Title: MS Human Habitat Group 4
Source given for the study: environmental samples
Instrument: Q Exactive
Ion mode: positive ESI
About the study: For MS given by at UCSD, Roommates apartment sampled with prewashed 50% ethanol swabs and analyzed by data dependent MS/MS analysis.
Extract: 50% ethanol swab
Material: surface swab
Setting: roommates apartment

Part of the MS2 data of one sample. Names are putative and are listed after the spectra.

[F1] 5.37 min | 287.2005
81.0703 : 7% = C6H9+
85.0653 : 8% = C5H9O+
95.0859 : 10% = C7H11+ loss of C12H16O2
109.1014 : 9% = C8H13+ loss of C11H14O2
149.0596 : 9% = C9H9O2+ loss of C10H18
241.1949 : 13% = C18H25+ loss of CH2O2
259.2048 : 10%
269.1893 : 11%
271.2089 : 10%
287.2000 : 100% = C19H27O2+ (precursor)
[F2] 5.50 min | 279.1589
81.0704 : 9% = C6H9+ loss of C10H14O4
83.0860 : 9%
95.0859 : 12% = C7H11+ loss of C9H12O4
97.1015 : 9%
99.0807 : 5%
109.1014 : 8% = C8H13+ loss of C8H10O4
111.1170 : 3%
123.1168 : 4% = C9H15+ loss of C7H8O4
149.0231 : 100% = C8H5O3+ loss of C8H18O
150.0265 : 11%
[F3] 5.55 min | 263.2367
81.0704 : 59% = C6H9+ loss of C12H22O
83.0860 : 21% = C6H11+ loss of C12H20O
95.0859 : 69% = C7H11+ loss of C11H20O
109.1014 : 45% = C8H13+ loss of C10H18O
121.1013 : 29% = C9H13+ loss of C9H18O
123.1170 : 28% = C9H15+ loss of C9H16O
135.1168 : 26% = C10H15+ loss of C8H16O
149.1324 : 20% = C11H17+ loss of C7H14O
245.2261 : 53% = C18H29+ loss of H2O
263.2366 : 100% = C18H31O+ (precursor)
[F4] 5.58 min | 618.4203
85.1017 : 11% = C6H13+
87.0446 : 22% = C4H7O2+
89.0602 : 100% = C4H9O2+
102.0680 : 7%
121.0650 : 9% = C8H9O+
133.0859 : 59% = C6H13O3+
177.1120 : 17% = C8H17O4+
291.2314 : 12%
309.2783 : 29%
618.4196 : 10% = C32H60NO10+ (precursor)
[F5] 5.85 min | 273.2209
95.0859 : 4% = C7H11+ loss of C12H18O
97.0652 : 5% = C6H9O+ loss of C13H20
109.1014 : 3% = C8H13+ loss of C11H16O
111.0807 : 5% = C7H11O+ loss of C12H18
123.0805 : 9% = C8H11O+ loss of C11H18
135.0805 : 2% = C9H11O+ loss of C10H18
149.0960 : 3% = C10H13O+ loss of C9H16
150.1024 : 2%
201.1667 : 7%
273.2209 : 100% = C19H29O+ (precursor)
[F6] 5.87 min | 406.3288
81.0191 : 2%
85.0763 : 2%
89.0602 : 2%
250.1769 : 2%
283.2630 : 2%
360.3232 : 74% = C22H43NNaO+ loss of CH2O2
361.3267 : 22%
362.3305 : 2%
406.3287 : 100% = C23H45NNaO3+ (precursor)
[F7] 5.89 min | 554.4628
85.1017 : 21% = C6H13+
87.0445 : 5% = C4H7O2+
89.0602 : 100%
90.0638 : 5%
97.1025 : 5%
133.0859 : 59%
177.1147 : 17%
327.2012 : 11% = C14H31O8+
355.0704 : 6%
537.4349 : 10%

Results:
F1 (287.2005): The ion is C19H27O2+. May be an in-source fragment.
F2 (279.1589): [M+H]+ of C16H22O4. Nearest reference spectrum Dibutyl phthalate, CCCCOC(=O)c1ccccc1C(=O)OCCCC; the fit is partial, so an isomer is as likely. Class: Benzenoids > Benzene and substituted derivatives.
F3 (263.2367): The ion is C18H31O+. Likely class: Fatty Acyls.
F4 (618.4203): Likely formula C32H56O10 ([M+NH4]+, ion C32H60NO10+).
Ranked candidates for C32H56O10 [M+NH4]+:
- CCCCCCCCCc1ccc(OCCOCCOCCOCCOCCOCCOCCOCCC(=O)O)cc1: 30%
- CCCCCCCCCc1ccc(OCCOCCOCCOCCOCCOCCOCCOCC(=O)OC)cc1: 3%
- other: 67%
F5 (273.2209): Likely formula C19H28O ([M+H]+, ion C19H29O+).
F6 (406.3288): Likely formula C23H45NO3 ([M+Na]+, ion C23H45NNaO3+). This ion alone may not settle the call.
F7 (554.4628): Likely formula C29H60O8 ([M+NH4]+, ion C29H64NO8+). Likely class: Organooxygen compounds.
Ranked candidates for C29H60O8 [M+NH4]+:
- CCCCCCCCCCCCCCCOCCOCCOCCOCCOCCOCCOCCO: 48%
- other: 52%
